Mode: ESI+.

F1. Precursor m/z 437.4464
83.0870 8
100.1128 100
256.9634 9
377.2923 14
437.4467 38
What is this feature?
No annotation. Eluted at 273 s.

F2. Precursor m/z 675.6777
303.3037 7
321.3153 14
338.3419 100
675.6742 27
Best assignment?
Ion formula C44H87N2O2+; adduct and structure open. Likely class: Fatty Acyls. Confidence 0.98. Eluted at 276 s.
Peaks: 303.3037 C22H39+; 321.3153 C22H41O+; 338.3419 C22H44NO+; 675.6742 C44H87N2O2+ (precursor)

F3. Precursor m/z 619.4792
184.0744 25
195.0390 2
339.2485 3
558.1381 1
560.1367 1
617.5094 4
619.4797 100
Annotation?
[M+H]+ of SM 28:1;O2, C33H67N2O6P (rule-based lipid annotation). Sum composition; the individual chains are not resolved. Eluted at 221 s.
Peaks: 184.0744 C5H15NO4P+; 619.4797 C33H68N2O6P+ (precursor)

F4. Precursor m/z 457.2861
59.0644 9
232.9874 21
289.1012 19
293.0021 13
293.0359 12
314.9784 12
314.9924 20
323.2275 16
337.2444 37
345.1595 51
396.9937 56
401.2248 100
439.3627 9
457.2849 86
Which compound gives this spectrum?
No annotation. Eluted at 230 s.

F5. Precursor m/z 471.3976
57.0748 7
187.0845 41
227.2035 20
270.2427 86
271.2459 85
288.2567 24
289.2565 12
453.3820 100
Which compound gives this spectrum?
Not annotated. Eluted at 286 s.

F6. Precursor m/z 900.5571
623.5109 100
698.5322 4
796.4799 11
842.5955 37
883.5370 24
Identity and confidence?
C47H83NO13P+; most likely C47H79O13P as [M+NH4]+. No structure assigned. Likely class: Glycerophospholipids. Confidence 0.95. Eluted at 313 s.
Peaks: 623.5109 C34H71O9+; 796.4799 C42H71NO11P+; 883.5370 C47H80O13P+ (NH3 lost)

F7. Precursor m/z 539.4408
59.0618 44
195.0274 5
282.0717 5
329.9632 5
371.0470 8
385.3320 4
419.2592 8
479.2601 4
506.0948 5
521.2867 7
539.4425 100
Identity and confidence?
No annotation. Eluted at 209 s.

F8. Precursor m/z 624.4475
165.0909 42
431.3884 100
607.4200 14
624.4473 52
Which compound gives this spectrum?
C35H62NO8+; most likely C35H58O8 as [M+NH4]+. No structure assigned. Likely class: Prenol lipids. Confidence 1.00. Eluted at 190 s.
Ranked candidates for C35H58O8 [M+NH4]+: Cc1c(C)c2c(c(C)c1OC1OC(C(=O)O)C(O)C(O)C1O)CCC(C)(CCCC(C)CCCC(C)CCCC(C)C)O2 (in silico), p=23%; none of these, p=77%
Peaks: 165.0909 C10H13O2+; 431.3884 C29H51O2+; 607.4200 C35H59O8+ (NH3 lost); 624.4473 C35H62NO8+ (precursor)

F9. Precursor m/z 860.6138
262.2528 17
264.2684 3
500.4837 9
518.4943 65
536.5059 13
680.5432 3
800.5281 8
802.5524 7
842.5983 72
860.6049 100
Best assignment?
C46H85NO13, [M+H]+: Hex2Cer 18:2;O2/16:0 or an isomer (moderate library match). Double-bond positions are not determined. (dihexosylceramide). Eluted at 326 s.
Peaks: 262.2528 C18H32N+; 264.2684 C18H34N+; 500.4837 C34H62NO+; 518.4943 C34H64NO2+; 842.5983 C46H84NO12+ (H2O lost); 860.6049 C46H86NO13+ (precursor)

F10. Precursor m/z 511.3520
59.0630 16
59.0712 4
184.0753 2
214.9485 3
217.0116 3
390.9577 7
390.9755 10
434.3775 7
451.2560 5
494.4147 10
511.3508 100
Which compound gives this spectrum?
No annotation. Eluted at 200 s.

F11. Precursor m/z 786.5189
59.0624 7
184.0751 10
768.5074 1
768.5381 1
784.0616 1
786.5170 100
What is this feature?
No annotation. Eluted at 262 s.

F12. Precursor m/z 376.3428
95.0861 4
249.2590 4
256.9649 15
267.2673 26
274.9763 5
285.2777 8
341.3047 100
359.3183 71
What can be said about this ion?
C21H46NO4+; most likely C21H42O4 as [M+NH4]+. No structure assigned. Likely class: Glycerolipids. Confidence 0.99. Eluted at 227 s.
Peaks: 95.0861 C7H11+; 249.2590 C18H33+; 267.2673 C18H35O+; 341.3047 C21H41O3+ (H2O + NH3 lost); 359.3183 C21H43O4+ (NH3 lost)

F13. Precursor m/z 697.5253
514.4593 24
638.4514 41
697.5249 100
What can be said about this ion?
[M+Na]+ of SM 32:1;O2, C37H75N2O6P. Confidence 0.96. Eluted at 310 s.
Peaks: 514.4593 C32H61NNaO2+; 638.4514 C34H66NNaO6P+ (C3H9N lost); 697.5249 C37H75N2NaO6P+ (precursor)

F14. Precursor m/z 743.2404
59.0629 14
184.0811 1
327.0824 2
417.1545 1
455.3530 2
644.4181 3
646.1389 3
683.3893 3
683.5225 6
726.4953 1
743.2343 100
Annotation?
No confident match or formula. Eluted at 282 s.

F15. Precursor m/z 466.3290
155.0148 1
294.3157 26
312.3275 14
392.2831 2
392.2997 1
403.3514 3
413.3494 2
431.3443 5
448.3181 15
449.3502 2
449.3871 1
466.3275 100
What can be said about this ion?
C23H49NO6P+; most likely C23H48NO6P as [M+H]+. No structure assigned. Likely class: Glycerophospholipids. Confidence 0.95. Eluted at 180 s.
Peaks: 294.3157 C20H40N+; 312.3275 C20H42NO+; 448.3181 C23H47NO5P+ (H2O lost); 466.3275 C23H49NO6P+ (precursor)

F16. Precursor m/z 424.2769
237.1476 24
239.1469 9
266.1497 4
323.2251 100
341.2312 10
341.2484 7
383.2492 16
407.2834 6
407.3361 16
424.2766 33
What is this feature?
Unassigned. Eluted at 202 s.

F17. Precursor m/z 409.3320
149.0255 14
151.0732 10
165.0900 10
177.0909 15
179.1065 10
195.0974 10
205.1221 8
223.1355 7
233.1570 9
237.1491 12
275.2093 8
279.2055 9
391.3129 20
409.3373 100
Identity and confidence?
Unknown. Eluted at 303 s.

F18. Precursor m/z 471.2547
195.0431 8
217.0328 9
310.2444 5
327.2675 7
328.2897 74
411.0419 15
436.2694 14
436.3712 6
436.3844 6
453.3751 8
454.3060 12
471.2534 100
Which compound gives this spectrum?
No confident match or formula. Eluted at 199 s.

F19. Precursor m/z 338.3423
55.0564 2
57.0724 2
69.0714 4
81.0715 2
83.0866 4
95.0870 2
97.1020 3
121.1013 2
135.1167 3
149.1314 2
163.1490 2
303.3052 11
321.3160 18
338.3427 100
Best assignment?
Ion formula C22H44NO+; adduct and structure open. Likely class: Fatty Acyls. Confidence 1.00. Eluted at 273 s.
Peaks: 83.0866 C6H11+; 97.1020 C7H13+; 121.1013 C9H13+; 135.1167 C10H15+; 163.1490 C12H19+; 303.3052 C22H39+ (H2O + NH3 lost); 321.3160 C22H41O+ (NH3 lost); 338.3427 C22H44NO+ (precursor)

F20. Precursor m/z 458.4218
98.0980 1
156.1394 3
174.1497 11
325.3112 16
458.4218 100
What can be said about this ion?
C27H56NO4+; most likely C27H55NO4 as [M+H]+. No structure assigned. Likely class: Fatty Acyls. Confidence 0.94. Eluted at 316 s.
Ranked candidates for C27H55NO4 [M+H]+: CCCCCCCCCCCCCCCCCC(=O)OC(C)CN(CC(C)O)CC(C)O (in silico), p=10%; none of these, p=90%
Peaks: 156.1394 C9H18NO+; 174.1497 C9H20NO2+; 325.3112 C21H41O2+; 458.4218 C27H56NO4+ (precursor)

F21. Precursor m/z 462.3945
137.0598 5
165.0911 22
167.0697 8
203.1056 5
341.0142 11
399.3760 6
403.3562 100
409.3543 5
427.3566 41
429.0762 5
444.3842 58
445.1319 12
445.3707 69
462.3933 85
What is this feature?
Ion formula C29H52NO3+; adduct and structure open. Confidence 0.98. Eluted at 240 s.
Peaks: 137.0598 C8H9O2+; 165.0911 C10H13O2+; 167.0697 C9H11O3+; 403.3562 C27H47O2+ (C2H5NO lost); 427.3566 C29H47O2+ (H2O + NH3 lost); 444.3842 C29H50NO2+ (H2O lost); 445.3707 C29H49O3+ (NH3 lost); 462.3933 C29H52NO3+ (precursor)

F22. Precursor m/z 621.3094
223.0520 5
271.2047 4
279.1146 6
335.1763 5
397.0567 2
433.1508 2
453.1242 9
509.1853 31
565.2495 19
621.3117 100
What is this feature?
C33H51O7P2+; most likely C33H50O7P2 as [M+H]+. No structure assigned. Likely class: Benzene and substituted derivatives. Confidence 0.93. Eluted at 296 s.
Ranked candidates for C33H50O7P2 [M+H]+: CC(C)(C)c1ccc(OP2OCC3(CO2)COP(=O)(Oc2ccc(C(C)(C)C)cc2C(C)(C)C)OC3)c(C(C)(C)C)c1, p=30%; CC(C)(C)c1ccc(OP2(=O)OCC3(CO2)COP(=O)(c2ccc(C(C)(C)C)cc2C(C)(C)C)OC3)c(C(C)(C)C)c1 (in silico), p=4%; none of these, p=66%
Peaks: 223.0520 C11H12O3P+; 271.2047 C19H27O+; 453.1242 C21H27O7P2+; 509.1853 C25H35O7P2+; 565.2495 C29H43O7P2+ (C4H8 lost); 621.3117 C33H51O7P2+ (precursor)

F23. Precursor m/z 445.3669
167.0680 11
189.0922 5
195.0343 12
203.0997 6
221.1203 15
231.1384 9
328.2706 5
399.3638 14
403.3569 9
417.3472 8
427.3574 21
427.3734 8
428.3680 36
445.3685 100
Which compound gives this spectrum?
Ion formula C29H49O3+; adduct and structure open. Confidence 0.95. Eluted at 273 s.
Peaks: 189.0922 C12H13O2+; 231.1384 C15H19O2+; 399.3638 C28H47O+ (CH2O2 lost); 403.3569 C27H47O2+ (C2H2O lost); 427.3574 C29H47O2+ (H2O lost); 428.3680 C29H48O2+•; 445.3685 C29H49O3+ (precursor)

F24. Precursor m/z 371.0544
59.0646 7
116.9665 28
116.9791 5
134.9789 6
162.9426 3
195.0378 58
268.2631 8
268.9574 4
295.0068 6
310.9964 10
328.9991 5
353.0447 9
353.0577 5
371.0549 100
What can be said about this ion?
No confident match or formula. Eluted at 330 s.

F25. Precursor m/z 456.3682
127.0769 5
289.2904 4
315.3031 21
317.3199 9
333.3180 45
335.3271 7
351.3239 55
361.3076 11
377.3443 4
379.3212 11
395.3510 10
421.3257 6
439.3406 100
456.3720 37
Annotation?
C26H50NO5+; most likely C26H46O5 as [M+NH4]+. No structure assigned. Likely class: Fatty Acyls. Confidence 0.99. Eluted at 242 s.
Ranked candidates for C26H46O5 [M+NH4]+: CCCCCCCCCCCCCCCCCC=C1CC(CO)(COC(C)=O)OC1=O, p=46%; none of these, p=54%
Peaks: 289.2904 C21H37+; 317.3199 C23H41+; 333.3180 C23H41O+; 377.3443 C25H45O2+ (CH5NO3 lost); 379.3212 C24H43O3+ (C2H7NO2 lost); 395.3510 C25H47O3+ (CH3NO2 lost); 439.3406 C26H47O5+ (NH3 lost); 456.3720 C26H50NO5+ (precursor)

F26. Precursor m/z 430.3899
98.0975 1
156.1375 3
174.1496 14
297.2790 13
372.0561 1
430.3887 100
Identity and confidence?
C25H52NO4+; most likely C25H51NO4 as [M+H]+. No structure assigned. Likely class: Fatty Acyls. Confidence 0.98. Eluted at 263 s.
Ranked candidates for C25H51NO4 [M+H]+: CCCCCCCCCCCCCCCC(=O)OC(C)CN(CC(C)O)CC(C)O (in silico), p=17%; none of these, p=83%
Peaks: 98.0975 C6H12N+; 174.1496 C9H20NO2+; 297.2790 C19H37O2+; 430.3887 C25H52NO4+ (precursor)

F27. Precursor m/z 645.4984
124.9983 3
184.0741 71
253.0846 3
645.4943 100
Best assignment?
sphingomyelin; SM 30:2;O2; C35H69N2O6P; [M+H]+. Only the total of carbons and double bonds is known. Eluted at 228 s.
Peaks: 124.9983 C4HN2O3+; 184.0741 C5H15NO4P+; 253.0846 C9H18O6P+; 645.4943 C35H70N2O6P+ (precursor)

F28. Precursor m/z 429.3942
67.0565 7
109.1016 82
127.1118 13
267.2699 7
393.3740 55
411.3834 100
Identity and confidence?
C26H53O4+; most likely C26H52O4 as [M+H]+. No structure assigned. Likely class: Fatty Acyls. Confidence 1.00. Eluted at 278 s.
Peaks: 109.1016 C8H13+; 127.1118 C8H15O+; 267.2699 C18H35O+; 393.3740 C26H49O2+ (2 H2O lost); 411.3834 C26H51O3+ (H2O lost)

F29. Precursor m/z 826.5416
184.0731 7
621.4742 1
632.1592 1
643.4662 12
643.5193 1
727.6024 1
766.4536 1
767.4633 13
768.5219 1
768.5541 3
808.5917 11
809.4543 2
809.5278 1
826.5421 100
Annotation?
C46H78NNaO8P+; most likely C46H78NO8P as [M+Na]+. No structure assigned. Likely class: Glycerophospholipids. Confidence 0.96. Eluted at 333 s.
Peaks: 767.4633 C43H69NaO8P+ (C3H9N lost); 826.5421 C46H78NNaO8P+ (precursor)

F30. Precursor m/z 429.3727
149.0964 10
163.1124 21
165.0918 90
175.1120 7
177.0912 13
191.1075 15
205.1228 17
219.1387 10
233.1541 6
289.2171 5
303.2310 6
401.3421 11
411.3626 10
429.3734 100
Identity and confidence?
Ion formula C29H49O2+; adduct and structure open. Likely class: Prenol lipids. Confidence 0.99. Eluted at 332 s.
Peaks: 149.0964 C10H13O+; 163.1124 C11H15O+; 165.0918 C10H13O2+; 175.1120 C12H15O+; 177.0912 C11H13O2+; 191.1075 C12H15O2+; 205.1228 C13H17O2+; 219.1387 C14H19O2+; 233.1541 C15H21O2+; 289.2171 C19H29O2+; 303.2310 C20H31O2+; 401.3421 C27H45O2+ (C2H4 lost); 411.3626 C29H47O+ (H2O lost); 429.3734 C29H49O2+ (precursor)

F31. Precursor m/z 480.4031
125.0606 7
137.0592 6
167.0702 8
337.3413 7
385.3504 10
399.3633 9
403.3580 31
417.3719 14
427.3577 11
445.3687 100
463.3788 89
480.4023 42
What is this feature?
Ion formula C29H54NO4+; adduct and structure open. Confidence 0.99. Eluted at 299 s.
Peaks: 125.0606 C7H9O2+; 137.0592 C8H9O2+; 167.0702 C9H11O3+; 399.3633 C28H47O+ (CH7NO3 lost); 403.3580 C27H47O2+ (C2H7NO2 lost); 417.3719 C28H49O2+ (CH5NO2 lost); 427.3577 C29H47O2+ (2 H2O + NH3 lost); 445.3687 C29H49O3+ (H2O + NH3 lost); 463.3788 C29H51O4+ (NH3 lost); 480.4023 C29H54NO4+ (precursor)

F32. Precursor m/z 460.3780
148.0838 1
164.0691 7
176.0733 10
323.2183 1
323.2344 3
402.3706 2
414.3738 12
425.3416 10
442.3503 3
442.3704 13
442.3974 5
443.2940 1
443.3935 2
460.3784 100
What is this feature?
Ion formula C29H50NO3+; adduct and structure open. Confidence 0.98. Eluted at 194 s.
Peaks: 414.3738 C28H48NO+ (CH2O2 lost); 425.3416 C29H45O2+ (H2O + NH3 lost); 442.3704 C29H48NO2+ (H2O lost); 460.3784 C29H50NO3+ (precursor)

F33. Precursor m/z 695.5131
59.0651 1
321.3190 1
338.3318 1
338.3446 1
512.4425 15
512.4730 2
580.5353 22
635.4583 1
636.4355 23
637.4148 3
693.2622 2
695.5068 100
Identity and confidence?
[M+Na]+ of SM 32:2;O2, C37H73N2O6P. Confidence 0.94. Eluted at 276 s.
Peaks: 338.3446 C22H44NO+; 636.4355 C34H64NNaO6P+ (C3H9N lost); 695.5068 C37H73N2NaO6P+ (precursor)

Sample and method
Organism: Homo sapiens
This injection: material: blood plasma; treatment: electroconvulsive therapy; method: QTOF positive mode; clinical group: treatment-resistant depression; time: about 3 weeks, before tenth ECT
Study: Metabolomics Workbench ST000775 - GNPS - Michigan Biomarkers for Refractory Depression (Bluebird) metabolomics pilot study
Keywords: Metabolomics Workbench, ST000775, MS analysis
